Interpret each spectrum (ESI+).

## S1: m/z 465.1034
71.0498; 20 [C4H7O+]
85.0290; 26 [C4H5O2+]
129.0547; 9 [C6H9O3+]
303.0498; 100 [C15H11O7+]
319.0447; 94 [C15H11O8+]
What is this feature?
[M+H]+ of C21H20O12. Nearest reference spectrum Myricitrin, c1(O)cc(O)cc2oc(-c3cc(O)c(O)c(O)c3)c(OC3OC(C)C(O)C(O)C3O)c(=O)c12; the fit is partial, so an isomer is as likely. Class: Phenylpropanoids and polyketides / Flavonoids. Retention time: 270 s.

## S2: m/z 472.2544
187.1120; 7 [C13H15O+]
201.1273; 11 [C14H17O+]
205.1219; 5 [C13H17O2+]
219.1388; 5 [C14H19O2+]
229.1223; 27 [C15H17O2+]
247.1329; 100 [C15H19O3+]
265.1438; 11 [C15H21O4+]
310.0619; 10
Best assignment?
Likely formula C23H34O9 ([M+NH4]+, ion C23H38NO9+). Class: Prenol lipids. (p = 0.96). Retention time: 276 s.

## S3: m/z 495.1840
315.1202; 27 [C16H20NaO5+]
333.1308; 100 [C16H22NaO6+]
495.1827; 20 [C22H32NaO11+ precursor]
Best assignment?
The ion is C22H32NaO11+. (p = 0.98). Retention time: 283 s.

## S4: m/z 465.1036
61.0292; 9 [C2H5O2+]
73.0291; 8 [C3H5O2+]
85.0288; 17 [C4H5O2+]
91.0396; 15 [C3H7O3+]
97.0288; 6 [C5H5O2+]
145.0497; 4 [C6H9O4+]
149.0233; 9 [C8H5O3+]
231.0652; 10 [C13H11O4+]
259.0599; 31 [C14H11O5+]
285.0392; 29 [C15H9O6+]
287.0548; 6 [C15H11O6+]
288.0556; 4
289.0620; 5
303.0497; 100 [C15H11O7+]
303.0750; 4
333.9191; 5
333.9574; 5
369.0584; 4
Identity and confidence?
The ion is C21H21O12+. (p = 0.99). Retention time: 303 s.

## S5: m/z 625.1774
71.0499; 5 [C4H7O+]
85.0290; 10 [C4H5O2+]
317.0656; 100 [C16H13O7+]
333.9550; 9
479.1198; 15 [C22H23O12+]
What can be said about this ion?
The ion is C28H33O16+. Class: Flavonoids. (p = 1.00). Retention time: 310 s.

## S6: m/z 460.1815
69.0342; 5 [C4H5O+]
81.0340; 3
85.0290; 41 [C4H5O2+]
97.0288; 14 [C5H5O2+]
99.0446; 6 [C5H7O2+]
105.0186; 26 [C3H5O4+]
108.0448; 8
109.0287; 20 [C6H5O2+]
126.0555; 5
127.0391; 52 [C6H7O3+]
145.0496; 27 [C6H9O4+]
147.0289; 6 [C5H7O5+]
154.0627; 4
159.0290; 16 [C6H7O5+]
163.0752; 17 [C10H11O2+]
195.1017; 100 [C11H15O3+]
230.0664; 3
231.0499; 13 [C9H11O7+]
248.0767; 8 [C9H14NO7+]
What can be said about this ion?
Likely formula C20H26O11 ([M+NH4]+, ion C20H30NO11+). (p = 0.98). Retention time: 324 s.
Ranked candidates for C20H26O11 [M+NH4]+: C=CCc1cc(OC)c(OC2OC(COC(=O)CC(=O)O)C(O)C(O)C2O)c(OC)c1 (in silico): 0.11 | something else: 0.89

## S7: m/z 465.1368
61.0294; 2
216.0755; 3
217.0835; 17 [C11H14NaO3+]
227.0517; 3 [C8H12NaO6+]
271.0425; 5 [C9H12NaO8+]
301.0707; 2
303.0488; 13 [C13H12NaO7+]
303.0786; 2
326.7550; 2
379.1370; 7 [C17H24NaO8+ (loss of C3H2O3)]
403.1354; 2
421.1467; 52 [C19H26NaO9+ (loss of CO2)]
465.1367; 100 [C20H26NaO11+ precursor]
Best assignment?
Likely formula C20H26O11 ([M+Na]+, ion C20H26NaO11+). (p = 0.95). Retention time: 324 s.
Ranked candidates for C20H26O11 [M+Na]+: CC=Cc1cc(OC)c(OC2OC(COC(=O)CC(=O)O)C(O)C(O)C2O)c(OC)c1 (in silico): 0.18 | something else: 0.82

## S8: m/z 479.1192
61.0292; 23 [C2H5O2+]
73.0291; 9 [C3H5O2+]
85.0290; 37 [C4H5O2+]
91.0395; 39 [C3H7O3+]
97.0289; 16 [C5H5O2+]
127.0392; 8 [C6H7O3+]
137.0233; 8 [C7H5O3+]
145.0495; 8 [C6H9O4+]
163.0390; 23 [C9H7O3+]
245.0810; 31 [C14H13O4+]
259.0599; 7 [C14H11O5+]
273.0757; 96 [C15H13O5+]
287.0552; 5 [C15H11O6+]
299.0550; 83 [C16H11O6+]
303.0507; 4
317.0656; 100 [C16H13O7+]
Best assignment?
The ion is C22H23O12+. (p = 0.99). Retention time: 350 s.

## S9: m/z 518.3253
86.0970; 7 [C5H12N+]
104.1074; 80 [C5H14NO+]
184.0734; 100 [C5H15NO4P+]
500.3133; 9 [C26H47NO6P+ (loss of H2O)]
518.3246; 29 [C26H49NO7P+ precursor]
What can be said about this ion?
Level 3: LPC 18:3 | C26H48NO7P | [M+H]+. Retention time: 455 s.

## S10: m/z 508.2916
71.0498; 8 [C4H7O+]
85.0289; 11 [C4H5O2+]
95.0861; 3
109.1014; 3
129.0547; 7 [C6H9O3+]
134.0601; 100 [C8H8NO+]
136.0757; 33 [C8H10NO+]
162.0549; 20 [C9H8NO2+]
180.0656; 16 [C9H10NO3+]
183.1744; 6 [C12H23O+]
280.1179; 22 [C14H18NO5+]
318.2428; 21 [C20H32NO2+]
344.2220; 29 [C21H30NO3+]
362.2322; 9 [C21H32NO4+]
467.3499; 8
Annotation?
Likely formula C27H41NO8 ([M+H]+, ion C27H42NO8+). (p = 0.93). Retention time: 463 s.
Ranked candidates for C27H41NO8 [M+H]+: CCCCCCCCCCCC(=O)NC(=Cc1ccc(OC2OC(C)C(O)C(O)C2O)cc1)C(=O)O (in silico): 0.19 | something else: 0.81

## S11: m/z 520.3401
86.0970; 7 [C5H12N+]
104.1074; 79 [C5H14NO+]
184.0734; 100 [C5H15NO4P+]
502.3294; 9 [C26H49NO6P+ (loss of H2O)]
520.3397; 30 [C26H51NO7P+ precursor]
Annotation?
Fragments are those of a lysophosphatidylcholine. Mass fits LPC 18:2, C26H50NO7P, as [M+H]+. Retention time: 474 s.

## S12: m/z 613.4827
55.0551; 6 [C4H7+]
67.0550; 8 [C5H7+]
81.0704; 16 [C6H9+]
83.0497; 18 [C5H7O+]
93.0704; 9 [C7H9+]
95.0860; 18 [C7H11+]
105.0700; 5 [C8H9+]
107.0860; 5 [C8H11+]
109.1015; 16 [C8H13+]
119.0858; 8 [C9H11+]
121.1013; 14 [C9H13+]
123.1170; 8 [C9H15+]
131.0860; 6 [C10H11+]
133.1015; 9 [C10H13+]
135.1169; 9 [C10H15+]
145.1009; 7 [C11H13+]
147.1171; 8 [C11H15+]
149.1326; 9 [C11H17+]
159.1172; 6 [C12H15+]
161.1327; 8 [C12H17+]
163.1481; 6 [C12H19+]
173.1324; 8 [C13H17+]
175.1483; 6 [C13H19+]
179.1434; 6 [C12H19O+]
187.1483; 6 [C14H19+]
201.1640; 6 [C15H21+]
243.2101; 5 [C18H27+]
259.2072; 10 [C18H27O+]
261.2218; 8 [C18H29O+]
287.2372; 6 [C20H31O+]
333.2437; 5 [C21H33O3+]
335.2574; 18 [C21H35O3+]
337.2737; 11 [C21H37O3+]
521.4343; 6 [C36H57O2+ (loss of C3H8O3)]
595.4715; 14 [C39H63O4+ (loss of H2O)]
613.4838; 100 [C39H65O5+ precursor]
What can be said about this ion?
The ion is C39H65O5+. Class: Glycerolipids. (p = 0.99). Retention time: 478 s.

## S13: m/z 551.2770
98.9846; 81 [H4O4P+]
135.0805; 9 [C9H11O+]
155.0467; 16 [C4H12O4P+]
161.0960; 3
173.0961; 10 [C12H13O+]
191.1066; 100 [C12H15O2+]
211.1093; 5 [C8H20O4P+]
305.1531; 3
What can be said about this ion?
Likely formula C29H43O8P ([M+H]+, ion C29H44O8P+). (p = 0.91). Retention time: 485 s.
Ranked candidates for C29H43O8P [M+H]+: CCCCOP(=O)(OCCCC)OCC(O)COc1ccc(C(C)(C)c2ccc(OCC3CO3)cc2)cc1 (in silico): 0.20 | something else: 0.80

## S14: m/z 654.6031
57.0707; 3
60.0452; 61 [C2H6NO+]
81.0705; 6 [C6H9+]
83.0862; 3
93.0705; 3
95.0860; 6 [C7H11+]
97.1015; 4
109.1013; 4
119.0857; 5 [C9H11+]
121.1015; 6 [C9H13+]
133.1017; 5 [C10H13+]
135.1168; 4
245.2263; 10 [C18H29+]
250.2523; 4
262.2528; 50 [C18H32N+]
263.2372; 12 [C18H31O+]
280.2635; 62 [C18H34NO+]
298.2740; 33 [C18H36NO2+]
316.2835; 5 [C18H38NO3+]
356.3528; 11 [C22H46NO2+]
398.3623; 4 [C24H48NO3+]
600.5737; 6 [C40H74NO2+ (loss of 3 H2O)]
618.5823; 27 [C40H76NO3+ (loss of 2 H2O)]
636.5925; 100 [C40H78NO4+ (loss of H2O)]
654.6028; 9 [C40H80NO5+ precursor]
Which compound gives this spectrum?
Likely formula C40H79NO5 ([M+H]+, ion C40H80NO5+). Class: Sphingolipids. (p = 1.00). Retention time: 488 s.

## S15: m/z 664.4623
57.0707; 39 [C4H9+]
87.0446; 19 [C4H7O2+]
89.0602; 100 [C4H9O2+]
121.0650; 14 [C8H9O+]
131.0704; 12 [C6H11O3+]
133.0860; 97 [C6H13O3+]
147.0805; 9 [C10H11O+]
149.0958; 4 [C10H13O+]
165.0911; 19 [C10H13O2+]
167.1071; 5
175.0970; 7 [C8H15O4+]
177.1123; 33 [C8H17O4+]
191.1067; 6 [C12H15O2+]
209.1174; 8 [C12H17O3+]
211.1325; 5 [C12H19O3+]
221.1382; 7 [C10H21O5+]
233.1901; 28
235.1332; 4
255.1587; 3
259.2059; 7
277.2162; 60 [C18H29O2+]
303.2315; 3 [C20H31O2+]
321.2422; 9 [C20H33O3+]
496.2693; 5
535.3134; 6
552.3327; 4
647.4363; 16 [C34H63O11+ (loss of NH3)]
664.4669; 15 [C34H66NO11+ precursor]
Which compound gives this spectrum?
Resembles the [M+NH4]+ spectrum of Nonoxynol-9 (CCCCCCCCCc1ccc(OCCOCCOCCOCCOCCOCCOCCOCCOCCO)cc1, m/z 634.4525); the precursor differs by +CH2O. That gives C34H62O11 ([M+NH4]+). Treat the relationship as a lead only. Retention time: 489 s.

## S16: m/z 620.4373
57.0707; 38 [C4H9+]
87.0446; 17 [C4H7O2+]
89.0602; 98 [C4H9O2+]
121.0649; 16 [C8H9O+]
131.0704; 10 [C6H11O3+]
133.0860; 100 [C6H13O3+]
147.0804; 9 [C10H11O+]
165.0910; 22 [C10H13O2+]
167.1066; 3
175.0969; 5 [C8H15O4+]
177.1122; 38 [C8H17O4+]
191.1064; 6 [C12H15O2+]
193.1225; 3 [C12H17O2+]
209.1171; 13 [C12H17O3+]
211.1327; 4 [C12H19O3+]
221.1382; 8 [C10H21O5+]
233.1898; 29 [C16H25O+]
235.1333; 5
259.2060; 6 [C18H27O+]
277.2162; 57 [C18H29O2+]
303.2325; 3
321.2423; 13 [C20H33O3+]
491.2846; 11 [C24H43O10+]
603.4100; 24 [C32H59O10+ (loss of NH3)]
620.4373; 15 [C32H62NO10+ precursor]
What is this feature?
Level 3: related to the [M+NH4]+ ion of Nonoxynol-9, CCCCCCCCCc1ccc(OCCOCCOCCOCCOCCOCCOCCOCCOCCO)cc1, with -CH2 (-14.0157 Da). That gives C32H58O10 ([M+NH4]+). Reads as one CH2 fewer (demethylated form or lower homolog). The link is tentative. Retention time: 490 s.

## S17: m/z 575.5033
55.0550; 4 [C4H7+]
57.0707; 22 [C4H9+]
67.0549; 16 [C5H7+]
69.0706; 11 [C5H9+]
71.0862; 18 [C5H11+]
79.0548; 2 [C6H7+]
81.0705; 33 [C6H9+]
83.0861; 16 [C6H11+]
85.1017; 16 [C6H13+]
93.0702; 5 [C7H9+]
95.0860; 40 [C7H11+]
97.1016; 9 [C7H13+]
99.0807; 2 [C6H11O+]
105.0701; 2 [C8H9+]
107.0859; 5 [C8H11+]
109.1014; 26 [C8H13+]
111.1171; 2 [C8H15+]
119.0859; 3 [C9H11+]
121.1014; 7 [C9H13+]
123.1171; 15 [C9H15+]
133.1014; 4 [C10H13+]
135.1165; 5 [C10H15+]
137.1325; 7 [C10H17+]
147.1167; 3 [C11H15+]
149.1324; 4 [C11H17+]
151.1476; 3 [C11H19+]
161.1318; 3 [C12H17+]
163.1479; 5 [C12H19+]
165.1640; 2 [C12H21+]
175.1485; 3 [C13H19+]
239.2370; 10 [C16H31O+]
245.2262; 8 [C18H29+]
263.2368; 18 [C18H31O+]
313.2735; 9 [C19H37O3+]
319.2625; 2 [C21H35O2+]
575.5037; 100 [C37H67O4+ precursor]
Best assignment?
The ion is C37H67O4+. Class: Glycerolipids. (p = 1.00). Retention time: 493 s.

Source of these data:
Species: Rhus copallinum
Instrument: Orbitrap Fusion
Setting: botanical garden, adult live plants
Material: flower
Title: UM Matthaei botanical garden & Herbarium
Tags: Plant peptides
MassIVE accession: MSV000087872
